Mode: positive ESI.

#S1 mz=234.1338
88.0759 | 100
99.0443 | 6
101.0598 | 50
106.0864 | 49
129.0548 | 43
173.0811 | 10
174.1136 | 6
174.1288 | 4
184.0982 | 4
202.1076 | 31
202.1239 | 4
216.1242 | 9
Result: Ion C10H20NO5+, likely [M+H]+ of C10H19NO5; structure open. Confidence 0.98. tR 139 s.
Peak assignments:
  88.0759 = C4H10NO+ (C6H10O4 lost)
  99.0443 = C5H7O2+ (C5H13NO3 lost)
  101.0598 = C5H9O2+ (C5H11NO3 lost)
  106.0864 = C4H12NO2+ (C6H8O3 lost)
  129.0548 = C6H9O3+ (C4H11NO2 lost)
  173.0811 = C8H13O4+ (C2H7NO lost)
  174.1136 = C8H16NO3+ (C2H4O2 lost)
  202.1076 = C9H16NO4+ (CH4O lost)
  216.1242 = C10H18NO4+ (H2O lost)

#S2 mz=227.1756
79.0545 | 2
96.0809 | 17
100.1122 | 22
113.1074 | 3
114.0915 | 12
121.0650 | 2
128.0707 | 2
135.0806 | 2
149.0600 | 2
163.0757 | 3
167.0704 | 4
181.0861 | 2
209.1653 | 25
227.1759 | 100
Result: Ion formula C12H23N2O2+; adduct and structure open. Confidence 0.99. tR 141 s.
Peak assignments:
  79.0545 = C6H7+ (C6H16N2O2 lost)
  96.0809 = C6H10N+ (C6H13NO2 lost)
  100.1122 = C6H14N+ (C6H9NO2 lost)
  113.1074 = C6H13N2+ (C6H10O2 lost)
  114.0915 = C6H12NO+ (C6H11NO lost)
  121.0650 = C8H9O+ (C4H14N2O lost)
  128.0707 = C6H10NO2+ (C6H13N lost)
  135.0806 = C9H11O+ (C3H12N2O lost)
  209.1653 = C12H21N2O+ (H2O lost)
  227.1759 = C12H23N2O2+ (precursor)

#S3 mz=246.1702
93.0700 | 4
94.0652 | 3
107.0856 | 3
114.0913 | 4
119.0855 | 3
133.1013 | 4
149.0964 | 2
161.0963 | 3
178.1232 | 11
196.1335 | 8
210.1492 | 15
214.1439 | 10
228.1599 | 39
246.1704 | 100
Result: Ion formula C12H24NO4+; adduct and structure open. Confidence 0.99. tR 151 s.
Peak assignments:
  93.0700 = C7H9+ (C5H15NO4 lost)
  94.0652 = C6H8N+ (C6H16O4 lost)
  107.0856 = C8H11+ (C4H13NO4 lost)
  114.0913 = C6H12NO+ (C6H12O3 lost)
  119.0855 = C9H11+ (C3H13NO4 lost)
  133.1013 = C10H13+ (C2H11NO4 lost)
  149.0964 = C10H13O+ (C2H11NO3 lost)
  161.0963 = C11H13O+ (CH11NO3 lost)
  178.1232 = C11H16NO+ (CH8O3 lost)
  196.1335 = C11H18NO2+ (CH6O2 lost)
  210.1492 = C12H20NO2+ (2 H2O lost)
  214.1439 = C11H20NO3+ (CH4O lost)
  228.1599 = C12H22NO3+ (H2O lost)
  246.1704 = C12H24NO4+ (precursor)

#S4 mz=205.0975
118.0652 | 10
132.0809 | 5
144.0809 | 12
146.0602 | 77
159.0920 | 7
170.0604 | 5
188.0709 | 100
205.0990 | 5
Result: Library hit: Tryptophan; C11H12N2O2; [M+H]+; NC(Cc1c[nH]c2ccccc12)C(=O)O. Ambiguous: O=C(O)CNCc1c[nH]c2ccccc12 fits too. Compound class: Organoheterocyclic compounds / Indoles and derivatives. tR 154 s.
Peak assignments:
  118.0652 = C8H8N+ (C3H5NO2 lost)
  132.0809 = C9H10N+ (C2H3NO2 lost)
  144.0809 = C10H10N+ (CH3NO2 lost)
  146.0602 = C9H8NO+ (C2H5NO lost)
  159.0920 = C10H11N2+ (CH2O2 lost)
  170.0604 = C11H8NO+ (H2O + NH3 lost)
  188.0709 = C11H10NO2+ (NH3 lost)
  205.0990 = C11H13N2O2+ (precursor)

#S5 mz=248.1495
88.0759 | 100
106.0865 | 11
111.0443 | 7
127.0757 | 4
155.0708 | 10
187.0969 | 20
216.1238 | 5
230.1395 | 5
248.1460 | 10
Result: Ion C11H22NO5+, likely [M+H]+ of C11H21NO5; structure open. Confidence 0.76. tR 157 s.
Ranked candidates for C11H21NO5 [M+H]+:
  O=C(O)CCCCCC(=O)OCCNCCO (in silico) (0.19)
  7-[bis(2-hydroxyethyl)amino]-7-oxoheptanoic acid, O=C(O)CCCCCC(=O)N(CCO)CCO (0.07)
  other (0.74)
Peak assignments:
  88.0759 = C4H10NO+ (C7H12O4 lost)
  106.0865 = C4H12NO2+ (C7H10O3 lost)
  111.0443 = C6H7O2+ (C5H15NO3 lost)
  127.0757 = C7H11O2+ (C4H11NO3 lost)
  155.0708 = C8H11O3+ (C3H11NO2 lost)
  187.0969 = C9H15O4+ (C2H7NO lost)
  216.1238 = C10H18NO4+ (CH4O lost)
  230.1395 = C11H20NO4+ (H2O lost)

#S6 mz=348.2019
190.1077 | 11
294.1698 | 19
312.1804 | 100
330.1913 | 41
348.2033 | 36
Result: Ion C16H30NO7+, likely [M+H]+ of C16H29NO7; structure open. Confidence 0.93. tR 164 s.
Peak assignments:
  190.1077 = C8H16NO4+ (C8H14O3 lost)
  294.1698 = C16H24NO4+ (3 H2O lost)
  312.1804 = C16H26NO5+ (2 H2O lost)
  330.1913 = C16H28NO6+ (H2O lost)
  348.2033 = C16H30NO7+ (precursor)

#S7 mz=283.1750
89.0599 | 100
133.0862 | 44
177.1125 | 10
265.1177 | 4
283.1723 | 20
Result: Putatively Hexaethylene glycol (C12H26O7, [M+H]+): OCCOCCOCCOCCOCCOCCO. Belongs to Organic oxygen compounds > Organooxygen compounds. tR 166 s.
Peak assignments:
  89.0599 = C4H9O2+ (*CCOCCO)
  133.0862 = C6H13O3+ (*CCOCCOCCO)
  177.1125 = C8H17O4+ (*CCOCCOCCOCCO)
  283.1723 = C12H27O7+ (precursor)

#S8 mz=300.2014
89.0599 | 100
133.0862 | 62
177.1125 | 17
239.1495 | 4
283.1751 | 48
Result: C12H26O7, seen as [M+NH4]+; assigned to Hexaethylene glycol, OCCOCCOCCOCCOCCOCCO. Likely class: Organooxygen compounds. Confidence 0.95. tR 166 s.
Ranked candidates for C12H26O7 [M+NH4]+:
  Hexaethylene glycol, OCCOCCOCCOCCOCCOCCO (0.95)
  other (0.05)
Peak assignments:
  89.0599 = C4H9O2+ (*CCOCCO)
  133.0862 = C6H13O3+ (*CCOCCOCCO)
  239.1495 = C10H23O6+ (*OCCOCCOCCOCCOCCO)
  283.1751 = C12H27O7+ (NH3 lost)

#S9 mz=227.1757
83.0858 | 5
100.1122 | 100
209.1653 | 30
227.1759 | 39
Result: Ion formula C12H23N2O2+; adduct and structure open. Confidence 1.00. tR 167 s.
Peak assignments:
  83.0858 = C6H11+ (C6H12N2O2 lost)
  100.1122 = C6H14N+ (C6H9NO2 lost)
  209.1653 = C12H21N2O+ (H2O lost)
  227.1759 = C12H23N2O2+ (precursor)

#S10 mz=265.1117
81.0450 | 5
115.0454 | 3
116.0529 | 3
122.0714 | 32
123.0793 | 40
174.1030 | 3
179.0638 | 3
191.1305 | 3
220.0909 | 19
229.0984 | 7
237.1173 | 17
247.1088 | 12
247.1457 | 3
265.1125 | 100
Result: Ion formula C12H17N4OS+; adduct and structure open. Confidence 0.93. tR 170 s.
Peak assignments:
  81.0450 = C4H5N2+ (C8H12N2OS lost)
  116.0529 = C5H10NS+ (C7H7N3O lost)
  122.0714 = C6H8N3+ (C6H9NOS lost)
  123.0793 = C6H9N3+•
  174.1030 = C10H12N3+ (C2H5NOS lost)
  179.0638 = C9H11N2S+ (C3H6N2O lost)
  220.0909 = C11H14N3S+ (CH3NO lost)
  237.1173 = C11H17N4S+ (CO lost)
  265.1125 = C12H17N4OS+ (precursor)

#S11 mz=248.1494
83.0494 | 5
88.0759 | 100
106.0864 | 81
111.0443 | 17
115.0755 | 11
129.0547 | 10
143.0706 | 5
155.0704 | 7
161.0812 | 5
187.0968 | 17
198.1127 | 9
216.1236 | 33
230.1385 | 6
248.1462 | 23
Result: Ion C11H22NO5+, likely [M+H]+ of C11H21NO5; structure open. Confidence 1.00. tR 177 s.
Ranked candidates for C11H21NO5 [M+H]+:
  7-[bis(2-hydroxyethyl)amino]-7-oxoheptanoic acid, O=C(O)CCCCCC(=O)N(CCO)CCO (0.08)
  O=C(O)CCCCCC(=O)OCCNCCO (in silico) (0.06)
  other (0.86)
Peak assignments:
  83.0494 = C5H7O+ (C6H15NO4 lost)
  88.0759 = C4H10NO+ (C7H12O4 lost)
  106.0864 = C4H12NO2+ (C7H10O3 lost)
  111.0443 = C6H7O2+ (C5H15NO3 lost)
  115.0755 = C6H11O2+ (C5H11NO3 lost)
  129.0547 = C6H9O3+ (C5H13NO2 lost)
  143.0706 = C7H11O3+ (C4H11NO2 lost)
  155.0704 = C8H11O3+ (C3H11NO2 lost)
  161.0812 = C7H13O4+ (C4H9NO lost)
  187.0968 = C9H15O4+ (C2H7NO lost)
  198.1127 = C10H16NO3+ (CH6O2 lost)
  216.1236 = C10H18NO4+ (CH4O lost)
  230.1385 = C11H20NO4+ (H2O lost)

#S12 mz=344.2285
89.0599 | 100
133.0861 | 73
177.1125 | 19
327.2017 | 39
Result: C14H30O8, seen as [M+NH4]+; assigned to heptaethylene glycol, OCCOCCOCCOCCOCCOCCOCCO. Likely class: Organooxygen compounds. Confidence 0.96. tR 191 s.
Ranked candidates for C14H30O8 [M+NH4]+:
  heptaethylene glycol, OCCOCCOCCOCCOCCOCCOCCO (0.96)
  other (0.04)
Peak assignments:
  89.0599 = C4H9O2+ (*CCOCCO)
  133.0861 = C6H13O3+ (*CCOCCOCCO)
  177.1125 = C8H17O4+ (*CCOCCOCCOCCO)
  327.2017 = C14H31O8+ (NH3 lost)

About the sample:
Organism: Pseudo-nitzschia delicatissima
MS platform: Q-Exactive
Material: culture dissolved organic matter
Extract: filtered (DOM)
Title: Pseudonitzschia Metabolomes
MassIVE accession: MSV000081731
